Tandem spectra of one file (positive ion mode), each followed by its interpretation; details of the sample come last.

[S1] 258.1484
81.070/7 = C6H9+; 95.086/7 = C7H11+; 118.065/8 = C8H8N+; 130.065/11 = C9H8N+; 145.052/7; 170.096/11 = C12H12N+ (C4H8O2 lost); 212.143/12 = C15H18N+ (CH2O2 lost); 240.138/100 = C16H18NO+ (H2O lost); 241.141/8; 258.149/53 = C16H20NO2+ (precursor)
Assignment: C16H20NO2+; most likely C16H19NO2 as [M+H]+. No structure assigned. Estimated probability 0.82. Elutes at 295 s.

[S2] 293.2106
67.055/27 = C5H7+; 79.054/26 = C6H7+; 81.070/25 = C6H9+; 93.070/30 = C7H9+; 95.086/30 = C7H11+; 107.086/27 = C8H11+; 131.086/24 = C10H11+; 149.096/38 = C10H13O+; 275.200/86 = C18H27O2+ (H2O lost); 293.211/100 = C18H29O3+ (precursor)
Assignment: Composition C18H29O3+; not identified further. Estimated probability 1.00. Elutes at 295 s.

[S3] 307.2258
81.070/48 = C6H9+; 93.070/33 = C7H9+; 95.049/38 = C6H7O+; 95.086/39 = C7H11+; 105.070/36 = C8H9+; 107.086/34 = C8H11+; 131.086/36 = C10H11+; 149.096/36 = C10H13O+; 275.199/100 = C18H27O2+ (CH4O lost); 307.227/68 = C19H31O3+ (precursor)
Assignment: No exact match. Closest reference: FA 18:3;O2 ([M+H-H2O]+ 293.2111), shifted by +14.0157 (+CH2). Ion formula C19H31O3+. Reads as one more CH2 (methylated form or homolog). The scaffold is a hypothesis. Elutes at 296 s.

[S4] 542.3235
59.050/3; 85.982/2; 86.096/16 = C5H12N+; 104.107/42 = C5H14NO+; 184.073/100 = C5H15NO4P+; 291.910/3; 315.126/2; 390.723/3; 444.530/2; 523.735/3
Assignment: Fragments are those of a lysophosphatidylcholine. Mass fits LPC 20:5, C28H48NO7P, as [M+H]+. Elutes at 297 s.

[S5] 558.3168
59.050/19 = C3H7O+; 62.060/6 = C2H8NO+; 81.070/6 = C6H9+; 86.097/20 = C5H12N+; 91.054/6 = C7H7+; 104.107/100 = C5H14NO+; 117.091/7 = C6H13O2+; 146.982/17 = C2H5NaO4P+; 375.250/12 = C21H36NaO4+; 499.243/26 = C23H41NaO8P+ (C3H9N lost)
Assignment: C26H50NNaO8P+; most likely C26H50NO8P as [M+Na]+. No structure assigned. Estimated probability 0.93. Elutes at 298 s.

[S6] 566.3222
60.081/7 = C3H10N+; 86.097/24 = C5H12N+; 104.107/74 = C5H14NO+; 125.000/10; 184.073/100; 566.326/3 = C28H50NNaO7P+ (precursor)
Assignment: Composition C28H50NNaO7P+; not identified further. Estimated probability 0.98. Elutes at 299 s.

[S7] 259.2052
105.070/30 = C8H9+; 143.085/24 = C11H11+; 145.101/44 = C11H13+; 147.117/21 = C11H15+; 157.101/21 = C12H13+; 161.133/33 = C12H17+ (C6H10O lost); 171.117/26 = C13H15+ (C5H12O lost); 207.876/32; 241.195/41 = C18H25+ (H2O lost); 259.206/100 = C18H27O+ (precursor)
Assignment: Composition C18H27O+; not identified further. Likely class: Fatty Acyls. Estimated probability 1.00. Elutes at 305 s.

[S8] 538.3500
60.081/5 = C3H10N+; 86.097/20 = C5H12N+; 104.107/86 = C5H14NO+; 125.000/8 = C2H6O4P+; 159.117/7 = C12H15+; 160.121/2; 184.073/100 = C5H15NO4P+; 185.077/2; 520.339/8 = C26H51NO7P+ (H2O lost)
Assignment: [M+H]+ of LPC 18:1;O, C26H52NO8P. Estimated probability 0.91. Elutes at 305 s.

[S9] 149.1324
67.055/16 = C5H7+ (C6H10 lost); 69.070/8 = C5H9+ (C6H8 lost); 79.054/16 = C6H7+ (C5H10 lost); 81.070/44 = C6H9+ (C5H8 lost); 89.940/7; 93.070/47 = C7H9+ (C4H8 lost); 107.085/40 = C8H11+ (C3H6 lost); 121.101/19 = C9H13+ (C2H4 lost); 130.966/10; 149.133/100 = C11H17+ (precursor)
Assignment: Composition C11H17+; not identified further. Estimated probability 1.00. Elutes at 306 s.

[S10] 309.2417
67.055/38 = C5H7+; 71.086/40 = C5H11+; 81.070/47 = C6H9+; 93.070/41 = C7H9+; 95.085/48 = C7H11+; 99.080/35 = C6H11O+; 107.085/36 = C8H11+; 123.080/34 = C8H11O+; 135.117/37 = C10H15+; 277.216/100 = C18H29O2+ (CH4O lost)
Assignment: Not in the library, but it fragments like FA 18:3;O offset by +14.0157 = +CH2. Formula C19H32O3, [M+H]+. Likely change: one more CH2 (methylated form or homolog). The scaffold is a hypothesis. Elutes at 306 s.

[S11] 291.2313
81.070/32 = C6H9+; 93.070/53 = C7H9+; 95.086/27 = C7H11+; 107.085/41 = C8H11+; 121.101/40 = C9H13+; 135.117/42 = C10H15+; 149.132/33 = C11H17+; 217.195/32 = C16H25+ (C3H6O2 lost); 259.205/32 = C18H27O+ (CH4O lost); 291.231/100 = C19H31O2+ (precursor)
Assignment: Composition C19H31O2+; not identified further. Estimated probability 1.00. Elutes at 306 s.

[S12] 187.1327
59.050/5 = C3H7O+; 67.055/64 = C5H7+; 81.070/7 = C6H9+; 83.086/7 = C6H11+; 95.085/9 = C7H11+ (C3H8O3 lost); 109.101/100 = C8H13+ (C2H6O3 lost); 119.085/8 = C9H11+ (CH8O3 lost); 137.096/5 = C9H13O+ (CH6O2 lost); 155.107/9 = C9H15O2+ (CH4O lost); 173.117/18 = C9H17O3+ (CH2 lost)
Assignment: C10H19O3+; most likely C10H18O3 as [M+H]+. No structure assigned. Estimated probability 0.99. Elutes at 307 s.
Candidates for C10H18O3 [M+H]+, with the chance of each: Methyl 9-oxononanoate, COC(=O)CCCCCCCC=O: 0.18; other: 0.82

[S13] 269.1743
67.055/69 = C5H7+; 79.054/28 = C6H7+; 81.070/100 = C6H9+; 83.086/25 = C6H11+; 93.070/70 = C7H9+; 107.086/40 = C8H11+; 121.101/27 = C9H13+; 149.133/57 = C11H17+; 159.117/28 = C12H15+; 269.174/50 = C15H25O4+ (precursor)
Assignment: Composition C15H25O4+; not identified further. Estimated probability 1.00. Elutes at 308 s.

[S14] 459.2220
67.054/16 = C5H7+; 81.070/13 = C6H9+; 91.054/8 = C7H7+; 93.070/8 = C7H9+; 105.070/13 = C8H9+; 117.070/44 = C9H9+; 131.086/49 = C10H11+; 144.093/4; 159.117/100 = C12H15+; 160.120/5
Assignment: Best ion formula, uncertain: C22H35O10+. Estimated probability 0.62. Elutes at 308 s.

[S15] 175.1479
81.070/10 = C6H9+ (C7H10 lost); 91.054/5 = C7H7+ (C6H12 lost); 95.086/9 = C7H11+ (C6H8 lost); 105.070/15 = C8H9+ (C5H10 lost); 107.085/6 = C8H11+ (C5H8 lost); 119.086/41 = C9H11+ (C4H8 lost); 133.101/48 = C10H13+ (C3H6 lost); 147.117/11 = C11H15+ (C2H4 lost); 157.101/6; 175.148/100 = C13H19+ (precursor)
Assignment: Composition C13H19+; not identified further. Estimated probability 1.00. Elutes at 313 s.
Candidates for C13H20O [M+H-H2O]+, with the chance of each: 2,5,5-trimethyl-1,3,6,7-tetrahydronaphthalen-2-ol, CC1(O)CC=C2C(=CCCC2(C)C)C1: 0.12; CC1=CC2=CC(O)CC(C)(C)C2CC1 (in silico): 0.03; other: 0.85

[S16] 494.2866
57.070/27 = C4H9+; 81.070/45 = C6H9+; 95.085/36 = C7H11+; 109.101/33 = C8H13+; 127.112/23 = C8H15O+; 135.117/23 = C10H15+; 183.138/51 = C11H19O2+; 279.231/36 = C18H31O2+; 353.269/100 = C21H37O4+; 433.236/33 = C21H38O7P+ (C2H7NO lost)
Assignment: Composition C23H45NO8P+; not identified further. Estimated probability 0.99. Elutes at 315 s.

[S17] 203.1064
67.055/4 = C5H7+; 119.085/4 = C9H11+ (C4H4O2 lost); 143.085/8 = C11H11+ (C2H4O2 lost); 157.101/4 = C12H13+ (CH2O2 lost); 161.096/38 = C11H13O+ (C2H2O lost); 175.076/7 = C11H11O2+ (C2H4 lost); 175.112/12 = C12H15O+ (CO lost); 185.096/26 = C13H13O+ (H2O lost); 192.911/8; 203.106/100 = C13H15O2+ (precursor)
Assignment: Composition C13H15O2+; not identified further. Estimated probability 1.00. Elutes at 317 s.

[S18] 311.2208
95.086/96 = C7H11+; 99.081/37 = C6H11O+; 109.101/46 = C8H13+; 119.086/35 = C9H11+; 133.102/30 = C10H13+; 137.096/41 = C9H13O+; 151.112/45 = C10H15O+; 155.107/93 = C9H15O2+; 275.201/31 = C18H27O2+ (2 H2O lost); 293.211/100 = C18H29O3+ (H2O lost)
Assignment: Composition C18H31O4+; not identified further. Estimated probability 1.00. Elutes at 319 s.

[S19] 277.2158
67.055/26 = C5H7+; 71.086/27 = C5H11+; 79.054/28 = C6H7+; 81.070/30 = C6H9+; 93.070/59 = C7H9+; 99.080/23 = C6H11O+; 107.086/34 = C8H11+; 121.101/27 = C9H13+; 135.117/35 = C10H15+; 277.216/100 = C18H29O2+ (precursor)
Assignment: Composition C18H29O2+; not identified further. Estimated probability 1.00. Elutes at 319 s.

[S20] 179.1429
67.055/31 = C5H7+; 81.070/69 = C6H9+ (C6H10O lost); 93.070/20 = C7H9+ (C5H10O lost); 95.086/43 = C7H11+ (C5H8O lost); 105.070/21 = C8H9+ (C4H10O lost); 119.086/31 = C9H11+ (C3H8O lost); 133.101/20 = C10H13+ (C2H6O lost); 155.975/43; 161.133/48 = C12H17+ (H2O lost); 179.143/100 = C12H19O+ (precursor)
Assignment: Composition C12H19O+; not identified further. Estimated probability 0.99. Elutes at 320 s.

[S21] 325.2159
71.050/35 = C4H7O+; 81.070/40 = C6H9+; 93.070/30 = C7H9+; 95.086/30 = C7H11+; 111.080/35 = C7H11O+; 143.086/16 = C11H11+; 169.102/29 = C13H13+; 183.117/29 = C14H15+; 307.205/41 = C22H27O+ (H2O lost); 325.216/100 = C22H29O2+ (precursor)
Assignment: Composition C22H29O2+; not identified further. Estimated probability 1.00. Elutes at 324 s.

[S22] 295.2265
67.055/82 = C5H7+; 69.070/43 = C5H9+; 79.054/46 = C6H7+; 81.070/88 = C6H9+; 93.070/78 = C7H9+; 95.086/70 = C7H11+; 107.085/56 = C8H11+; 109.101/52 = C8H13+; 277.216/100 = C18H29O2+ (H2O lost); 295.226/79 = C18H31O3+ (precursor)
Assignment: Composition C18H31O3+; not identified further. Estimated probability 1.00. Elutes at 326 s.

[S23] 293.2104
67.055/5 = C5H7+; 81.070/4 = C6H9+; 93.070/4 = C7H9+; 95.049/10 = C6H7O+; 95.086/5 = C7H11+; 107.085/4 = C8H11+; 151.112/11 = C10H15O+; 163.111/6 = C11H15O+; 275.200/5 = C18H27O2+ (H2O lost); 293.211/100 = C18H29O3+ (precursor)
Assignment: Composition C18H29O3+; not identified further. May be an in-source fragment. Estimated probability 1.00. Elutes at 326 s.

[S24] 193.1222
79.054/21 = C6H7+; 81.034/100 = C5H5O+; 91.054/26 = C7H7+; 93.070/22 = C7H9+; 95.049/46 = C6H7O+ (C6H10O lost); 105.070/25 = C8H9+ (C4H8O2 lost); 119.086/22 = C9H11+ (C3H6O2 lost); 133.101/38 = C10H13+ (C2H4O2 lost); 135.044/66 = C8H7O2+ (C4H10 lost); 193.122/36 = C12H17O2+ (precursor)
Assignment: Composition C12H17O2+; not identified further. Estimated probability 0.98. Elutes at 327 s.

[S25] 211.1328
67.055/24 = C5H7+; 79.054/21 = C6H7+; 81.034/100 = C5H5O+; 81.070/23 = C6H9+; 83.049/30 = C5H7O+; 83.086/42 = C6H11+; 95.049/28 = C6H7O+; 128.951/64; 146.961/29; 193.122/43 = C12H17O2+ (H2O lost)
Assignment: C12H19O3+; most likely C12H18O3 as [M+H]+. No structure assigned. Estimated probability 0.93. Elutes at 327 s.
Candidates for C12H18O3 [M+H]+, with the chance of each: 2-furan-octanoic acid, O=C(O)CCCCCCCc1ccco1: 0.38; other: 0.62

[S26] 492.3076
60.081/3; 67.055/2; 86.096/29 = C5H12N+; 104.107/96 = C5H14NO+; 125.000/11 = C2H6O4P+; 184.073/100 = C5H15NO4P+; 468.320/2; 492.310/11 = C24H47NO7P+ (precursor)
Assignment: Lipid: LPC 16:2 (C24H46NO7P, [M+H]+). Double-bond position and branching are not determined. Elutes at 329 s.

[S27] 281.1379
57.034/14 = C3H5O+; 61.029/12 = C2H5O2+; 69.034/40 = C4H5O+; 83.049/14 = C5H7O+; 85.029/15 = C4H5O2+; 91.039/12 = C3H7O3+; 107.086/47 = C8H11+; 111.044/12 = C6H7O2+; 119.086/10 = C9H11+; 135.080/100 = C9H11O+
Assignment: Composition C15H21O5+; not identified further. Estimated probability 1.00. Elutes at 333 s.
Candidates for C15H22O6 [M+H-H2O]+, with the chance of each: Cc1ccc(C2OC(CO)C(O)C(C(O)CO)O2)cc1C: 0.27; Cc1ccc(C2OCC(O)C(C(O)C(O)CO)O2)cc1C: 0.09; Cc1ccc(C2OCC(O)C(C(O)C(O)CO)O2)c(C)c1: 0.07; other: 0.57

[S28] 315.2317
117.070/52 = C9H9+; 129.070/26 = C10H9+; 131.085/49 = C10H11+; 157.101/24 = C12H13+; 171.117/28 = C13H15+; 241.195/36 = C18H25+ (C3H6O2 lost); 255.211/24 = C19H27+ (C2H4O2 lost); 265.195/32 = C20H25+ (CH6O2 lost); 283.206/59 = C20H27O+ (CH4O lost); 315.232/100 = C21H31O2+ (precursor)
Assignment: Composition C21H31O2+; not identified further. Estimated probability 1.00. Elutes at 337 s.

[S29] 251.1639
67.055/15 = C5H7+; 81.070/15 = C6H9+; 93.070/9 = C7H9+; 95.086/16 = C7H11+; 109.065/19 = C7H9O+; 109.101/10 = C8H13+; 123.080/9 = C8H11O+; 163.111/7 = C11H15O+ (C4H8O2 lost); 229.074/8; 251.164/100 = C15H23O3+ (precursor)
Assignment: Composition C15H23O3+; not identified further. Estimated probability 0.99. Elutes at 343 s.

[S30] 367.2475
67.055/51 = C5H7+; 81.070/63 = C6H9+; 95.085/47 = C7H11+; 107.086/39 = C8H11+; 109.101/43 = C8H13+; 125.096/41 = C8H13O+; 133.101/57 = C10H13+; 275.200/82 = C18H27O2+ (C3H8O3 lost); 293.211/100 = C18H29O3+ (C3H6O2 lost); 367.247/79 = C21H35O5+ (precursor)
Assignment: Composition C21H35O5+; not identified further. Estimated probability 0.99. Elutes at 344 s.

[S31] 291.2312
79.054/31 = C6H7+; 81.070/42 = C6H9+; 93.070/60 = C7H9+; 95.086/37 = C7H11+; 107.085/35 = C8H11+; 121.101/54 = C9H13+; 135.117/54 = C10H15+; 149.133/38 = C11H17+; 217.195/29 = C16H25+ (C3H6O2 lost); 291.232/100 = C19H31O2+ (precursor)
Assignment: Composition C19H31O2+; not identified further. Estimated probability 1.00. Elutes at 346 s.

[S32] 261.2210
81.070/46 = C6H9+; 91.054/32 = C7H7+; 93.070/63 = C7H9+; 107.086/55 = C8H11+; 121.101/56 = C9H13+; 133.101/30 = C10H13+; 135.117/38 = C10H15+; 237.909/34; 243.210/45 = C18H27+ (H2O lost); 261.222/100 = C18H29O+ (precursor)
Assignment: Composition C18H29O+; not identified further. Estimated probability 1.00. Elutes at 350 s.

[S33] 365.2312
71.086/12 = C5H11+; 85.065/11 = C5H9O+; 95.049/8 = C6H7O+; 99.080/8 = C6H11O+; 105.070/10 = C8H9+; 107.049/5 = C7H7O+; 111.044/15 = C6H7O2+; 149.096/10 = C10H13O+; 177.091/9 = C11H13O2+; 365.230/100 = C21H33O5+ (precursor)
Assignment: The ion is best explained as C21H33O5+. Elutes at 350 s.

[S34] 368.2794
71.086/14 = C5H11+; 81.070/16 = C6H9+; 93.070/15 = C7H9+; 107.086/11 = C8H11+; 119.085/13 = C9H11+; 276.233/15 = C18H30NO+ (C3H8O3 lost); 277.216/14 = C18H29O2+ (C3H9NO2 lost); 291.232/15 = C19H31O2+ (C2H7NO2 lost); 308.258/100 = C19H34NO2+ (C2H4O2 lost); 368.280/25 = C21H38NO4+ (precursor)
Assignment: Composition C21H38NO4+; not identified further. Estimated probability 1.00. Elutes at 351 s.

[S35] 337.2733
57.034/35 = C3H5O+; 67.055/80 = C5H7+; 69.070/76 = C5H9+; 81.070/96 = C6H9+; 83.086/40 = C6H11+; 93.070/36 = C7H9+; 95.086/85 = C7H11+; 109.101/37 = C8H13+; 133.101/39 = C10H13+; 337.273/100 = C21H37O3+ (precursor)
Assignment: Composition C21H37O3+; not identified further. Estimated probability 1.00. Elutes at 352 s.

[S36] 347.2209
71.086/58 = C5H11+; 81.070/13 = C6H9+; 99.080/35 = C6H11O+; 107.050/11 = C7H7O+; 111.044/36 = C6H7O2+; 117.070/21 = C9H9+; 184.073/12 = C9H12O4+•; 189.128/11 = C13H17O+; 329.211/10 = C21H29O3+ (H2O lost); 347.220/100 = C21H31O4+ (precursor)
Assignment: Composition C21H31O4+; not identified further. Estimated probability 0.99. Elutes at 352 s.

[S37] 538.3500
81.070/3; 86.097/18 = C5H12N+; 104.107/87 = C5H14NO+; 125.000/7 = C2H6O4P+; 184.073/100 = C5H15NO4P+; 212.949/5; 492.699/4; 538.350/14 = C26H53NO8P+ (precursor)
Assignment: [M+H]+ of LPC 18:1;O, C26H52NO8P. Estimated probability 0.91. Elutes at 354 s.

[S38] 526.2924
67.055/32 = C5H7+; 79.054/28 = C6H7+; 81.070/22 = C6H9+; 91.054/29 = C7H7+; 93.070/30 = C7H9+; 95.086/16 = C7H11+; 105.070/18 = C8H9+; 119.086/17 = C9H11+; 131.085/15 = C10H11+; 385.274/100 = C25H37O3+
Assignment: [M+H]+ of LPE 22:6, C27H44NO7P (rule-based lipid annotation). Double-bond position and branching are not determined. Elutes at 355 s.

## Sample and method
Organism: Mus musculus
MS platform: Q Exactive
Preparation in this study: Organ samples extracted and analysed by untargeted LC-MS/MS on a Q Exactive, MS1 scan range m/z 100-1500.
Sample metadata: material: heart; sex: female
Project: ABX 3D Mouse Plates 22-28
